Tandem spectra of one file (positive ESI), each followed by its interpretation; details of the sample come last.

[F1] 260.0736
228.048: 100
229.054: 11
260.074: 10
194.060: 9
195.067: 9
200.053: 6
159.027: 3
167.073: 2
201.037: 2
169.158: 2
The ion is C14H14NO2S+. (p = 0.99). It comes off at 335 s.
Peak formulas, by exact mass: 194.060 = C13H8NO+ (loss of CH6OS); 200.053 = C12H10NS+ (loss of C2H4O2); 228.048 = C13H10NOS+ (loss of CH4O); 260.074 = C14H14NO2S+ precursor

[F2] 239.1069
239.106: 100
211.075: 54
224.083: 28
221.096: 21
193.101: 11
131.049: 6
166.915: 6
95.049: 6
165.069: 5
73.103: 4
The ion is C16H15O2+. (p = 1.00). It comes off at 172 s.
Peak formulas, by exact mass: 95.049 = C6H7O+; 131.049 = C9H7O+; 165.069 = C13H9+ (loss of C3H6O2); 193.101 = C15H13+ (loss of CH2O2); 211.075 = C14H11O2+ (loss of C2H4); 221.096 = C16H13O+ (loss of H2O); 224.083 = C15H12O2+•; 239.106 = C16H15O2+ precursor

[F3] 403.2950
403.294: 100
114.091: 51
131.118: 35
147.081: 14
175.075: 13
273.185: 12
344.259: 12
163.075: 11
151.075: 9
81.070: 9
Tentative composition C24H39N2O3+. (p = 0.60). It comes off at 316 s.
Peak formulas, by exact mass: 81.070 = C6H9+; 114.091 = C6H12NO+; 131.118 = C6H15N2O+; 147.081 = C10H11O+; 151.075 = C9H11O2+; 163.075 = C10H11O2+; 175.075 = C11H11O2+; 273.185 = C18H25O2+; 344.259 = C22H34NO2+ (loss of C2H5NO); 403.294 = C24H39N2O3+ precursor

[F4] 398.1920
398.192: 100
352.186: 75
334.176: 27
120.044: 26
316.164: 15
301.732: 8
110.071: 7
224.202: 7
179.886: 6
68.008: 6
C18H28N3O7+ fits the precursor and fragments; [M+H]+ of C18H27N3O7. Structure not assigned. It comes off at 134 s.
Peak formulas, by exact mass: 110.071 = C5H8N3+; 120.044 = C7H6NO+; 316.164 = C17H22N3O3+ (loss of CH6O4); 334.176 = C17H24N3O4+ (loss of CH2O2 + H2O); 352.186 = C17H26N3O5+ (loss of CH2O2); 398.192 = C18H28N3O7+ precursor

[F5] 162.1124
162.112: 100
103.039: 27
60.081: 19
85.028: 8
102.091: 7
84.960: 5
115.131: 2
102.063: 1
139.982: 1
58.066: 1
[M+H]+ of Carnitine (C7H15NO3); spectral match. C[N+](C)(C)CC(O)CC(=O)[O-]. Compound class: Organic nitrogen compounds > Organonitrogen compounds. It comes off at 28 s.
Peak formulas, by exact mass: 58.066 = C3H8N+ dimethyliminium; 60.081 = C3H10N+ protonated trimethylamine; 85.028 = C4H5O2+ acylcarnitine marker; 102.091 = C5H12NO+ (loss of C2H4O2); 103.039 = C4H7O3+ (loss of C3H9N); 162.112 = C7H16NO3+ precursor

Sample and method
Organism or sample type: Rattus
Mass spectrometer: Q Exactive
Preparation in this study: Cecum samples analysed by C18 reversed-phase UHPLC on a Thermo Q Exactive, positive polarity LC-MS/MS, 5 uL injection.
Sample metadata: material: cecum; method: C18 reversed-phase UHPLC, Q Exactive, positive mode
Project: SEED - Rat Cecum
